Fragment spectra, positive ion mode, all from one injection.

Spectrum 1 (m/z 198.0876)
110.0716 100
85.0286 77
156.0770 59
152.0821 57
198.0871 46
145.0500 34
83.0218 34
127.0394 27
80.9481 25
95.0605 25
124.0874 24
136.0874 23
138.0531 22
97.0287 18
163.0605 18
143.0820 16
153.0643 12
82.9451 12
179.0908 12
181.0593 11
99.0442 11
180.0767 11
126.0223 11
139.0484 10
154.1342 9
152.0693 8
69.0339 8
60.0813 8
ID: Level 4: C8H11N3O3 | [M+H]+. Retention time: 41 s.
Fragment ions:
- 198.0871 precursor
- 180.0767 C8H10N3O2+ (H2O lost)
- 156.0770 C6H10N3O2+ (C2H2O lost)
- 152.0821 C7H10N3O+ (CH2O2 lost)
- 143.0820 C6H11N2O2+ (C2HNO lost)
- 136.0874 C7H10N3+ (CH2O3 lost)
- 127.0394 C6H7O3+ (C2H5N3 lost)
- 124.0874 C6H10N3+ (C2H2O3 lost)
- 110.0716 C5H8N3+ (C3H4O3 lost)
- 99.0442 C5H7O2+ (C3H5N3O lost)
- 97.0287 C5H5O2+
- 95.0605 C5H7N2+
- 85.0286 C4H5O2+
- 69.0339 C4H5O+

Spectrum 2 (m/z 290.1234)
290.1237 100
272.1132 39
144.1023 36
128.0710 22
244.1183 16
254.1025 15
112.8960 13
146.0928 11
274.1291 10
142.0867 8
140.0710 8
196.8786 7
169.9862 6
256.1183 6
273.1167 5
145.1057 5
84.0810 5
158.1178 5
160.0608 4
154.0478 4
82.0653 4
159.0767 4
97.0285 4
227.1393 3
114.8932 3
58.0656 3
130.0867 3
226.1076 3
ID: Best formula C12H19NO7 as [M+H]+; not identified further. Retention time: 41 s.
Fragment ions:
- 290.1237 precursor
- 272.1132 C12H18NO6+ (H2O lost)
- 254.1025 C12H16NO5+ (2 H2O lost)
- 244.1183 C11H18NO5+ (CH2O2 lost)
- 226.1076 C11H16NO4+ (CH2O2 + H2O lost)
- 160.0608 C6H10NO4+
- 158.1178 C8H16NO2+
- 144.1023 C7H14NO2+
- 142.0867 C7H12NO2+
- 140.0710 C7H10NO2+
- 130.0867 C6H12NO2+
- 128.0710 C6H10NO2+
- 97.0285 C5H5O2+
- 84.0810 C5H10N+
- 82.0653 C5H8N+
- 58.0656 C3H8N+

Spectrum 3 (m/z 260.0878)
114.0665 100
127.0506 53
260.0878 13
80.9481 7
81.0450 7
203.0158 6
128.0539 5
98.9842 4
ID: Best ion formula, uncertain: C9H14N3O6+. Retention time: 42 s.
Fragment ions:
- 260.0878 precursor
- 127.0506 C5H7N2O2+
- 114.0665 C4H8N3O+
- 81.0450 C4H5N2+

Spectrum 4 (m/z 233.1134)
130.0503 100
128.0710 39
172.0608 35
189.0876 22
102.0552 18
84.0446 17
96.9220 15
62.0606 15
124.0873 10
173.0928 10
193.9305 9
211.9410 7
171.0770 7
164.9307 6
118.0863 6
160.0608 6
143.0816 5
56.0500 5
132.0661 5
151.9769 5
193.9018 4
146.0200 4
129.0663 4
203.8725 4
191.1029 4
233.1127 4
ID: Likely formula C9H16N2O5 ([M+H]+, ion C9H17N2O5+). Retention time: 45 s.
Fragment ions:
- 233.1127 precursor
- 191.1029 C7H15N2O4+ (C2H2O lost)
- 189.0876 C7H13N2O4+ (C2H4O lost)
- 173.0928 C7H13N2O3+ (C2H4O2 lost)
- 172.0608 C7H10NO4+ (C2H7NO lost)
- 171.0770 C7H11N2O3+ (C2H6O2 lost)
- 160.0608 C6H10NO4+ (C3H7NO lost)
- 143.0816 C6H11N2O2+ (C3H6O3 lost)
- 132.0661 C5H10NO3+
- 130.0503 C5H8NO3+
- 129.0663 C5H9N2O2+
- 128.0710 C6H10NO2+
- 118.0863 C5H12NO2+
- 102.0552 C4H8NO2+
- 84.0446 C4H6NO+
- 62.0606 C2H8NO+
- 56.0500 C3H6N+
Chance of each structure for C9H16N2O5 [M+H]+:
- 12% 2-acetamido-5-(2-hydroxyethylamino)-5-oxopentanoic acid, CC(=O)NC(CCC(=O)NCCO)C(=O)O (in silico)
- 88% not listed

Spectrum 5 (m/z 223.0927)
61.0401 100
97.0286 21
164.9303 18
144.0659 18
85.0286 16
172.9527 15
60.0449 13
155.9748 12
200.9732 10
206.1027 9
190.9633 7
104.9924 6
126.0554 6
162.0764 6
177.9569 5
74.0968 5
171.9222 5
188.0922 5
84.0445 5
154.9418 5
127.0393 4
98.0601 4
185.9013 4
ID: Likely formula C7H14N2O6 ([M+H]+, ion C7H15N2O6+). Retention time: 46 s.
Fragment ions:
- 162.0764 C6H12NO4+ (CH3NO2 lost)
- 144.0659 C6H10NO3+ (CH5NO3 lost)
- 127.0393 C6H7O3+ (CH8N2O3 lost)
- 126.0554 C6H8NO2+ (CH7NO4 lost)
- 98.0601 C5H8NO+
- 97.0286 C5H5O2+
- 85.0286 C4H5O2+
- 84.0445 C4H6NO+
- 74.0968 C4H12N+
- 60.0449 C2H6NO+
Chance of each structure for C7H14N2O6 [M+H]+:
- 49% NC(=O)NC1OC(CO)C(O)C(O)C1O
- 51% not listed

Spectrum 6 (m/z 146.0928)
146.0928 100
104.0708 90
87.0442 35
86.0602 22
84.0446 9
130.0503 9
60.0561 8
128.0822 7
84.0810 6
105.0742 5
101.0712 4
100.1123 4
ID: Likely formula C5H11N3O2 ([M+H]+, ion C5H12N3O2+). Retention time: 51 s.
Fragment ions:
- 146.0928 precursor
- 128.0822 C5H10N3O+ (H2O lost)
- 104.0708 C4H10NO2+ (CH2N2 lost)
- 101.0712 C4H9N2O+ (CH3NO lost)
- 87.0442 C4H7O2+ (CH5N3 lost)
- 86.0602 C4H8NO+ (CH4N2O lost)
- 84.0446 C4H6NO+ (CH6N2O lost)
Chance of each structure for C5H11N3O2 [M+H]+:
- 22% 4-guanidinobutanoic acid, NC(N)=NCCCC(=O)O
- 78% not listed

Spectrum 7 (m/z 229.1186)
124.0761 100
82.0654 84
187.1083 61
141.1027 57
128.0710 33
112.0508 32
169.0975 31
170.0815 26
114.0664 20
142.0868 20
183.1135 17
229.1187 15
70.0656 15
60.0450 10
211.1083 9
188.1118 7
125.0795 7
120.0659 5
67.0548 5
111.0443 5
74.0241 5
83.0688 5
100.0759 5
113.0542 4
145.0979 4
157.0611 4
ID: The ion is C10H17N2O4+. Class: Carboxylic acids and derivatives. Retention time: 56 s.
Fragment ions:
- 229.1187 precursor
- 211.1083 C10H15N2O3+ (H2O lost)
- 187.1083 C8H15N2O3+ (C2H2O lost)
- 183.1135 C9H15N2O2+ (CH2O2 lost)
- 170.0815 C8H12NO3+ (C2H5NO lost)
- 169.0975 C8H13N2O2+ (C2H4O2 lost)
- 157.0611 C6H9N2O3+ (C4H8O lost)
- 145.0979 C6H13N2O2+ (C4H4O2 lost)
- 142.0868 C7H12NO2+ (C3H5NO2 lost)
- 141.1027 C7H13N2O+ (C3H4O3 lost)
- 128.0710 C6H10NO2+
- 124.0761 C7H10NO+
- 120.0659 C4H10NO3+
- 111.0443 C6H7O2+
- 100.0759 C5H10NO+
- 82.0654 C5H8N+
- 74.0241 C2H4NO2+
- 70.0656 C4H8N+
- 67.0548 C5H7+
- 60.0450 C2H6NO+

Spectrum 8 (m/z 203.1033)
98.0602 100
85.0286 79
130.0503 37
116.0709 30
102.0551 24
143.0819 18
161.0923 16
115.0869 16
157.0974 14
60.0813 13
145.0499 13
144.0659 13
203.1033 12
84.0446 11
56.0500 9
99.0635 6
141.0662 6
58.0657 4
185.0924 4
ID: The ion is C8H15N2O4+. Class: Carboxylic acids and derivatives. Retention time: 57 s.
Fragment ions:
- 203.1033 precursor
- 185.0924 C8H13N2O3+ (H2O lost)
- 161.0923 C6H13N2O3+ (C2H2O lost)
- 157.0974 C7H13N2O2+ (CH2O2 lost)
- 145.0499 C6H9O4+ (C2H6N2 lost)
- 144.0659 C6H10NO3+ (C2H5NO lost)
- 143.0819 C6H11N2O2+ (C2H4O2 lost)
- 141.0662 C6H9N2O2+ (C2H6O2 lost)
- 130.0503 C5H8NO3+ (C3H7NO lost)
- 116.0709 C5H10NO2+ (C3H5NO2 lost)
- 115.0869 C5H11N2O+ (C3H4O3 lost)
- 102.0551 C4H8NO2+
- 98.0602 C5H8NO+
- 85.0286 C4H5O2+
- 84.0446 C4H6NO+
- 60.0813 C3H10N+
- 58.0657 C3H8N+
- 56.0500 C3H6N+

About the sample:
Source: Rattus norvegicus
Instrument: Q Exactive
Sex: female
Time: baseline
Data set: Nicotine Feeding Response Metabolomics
MassIVE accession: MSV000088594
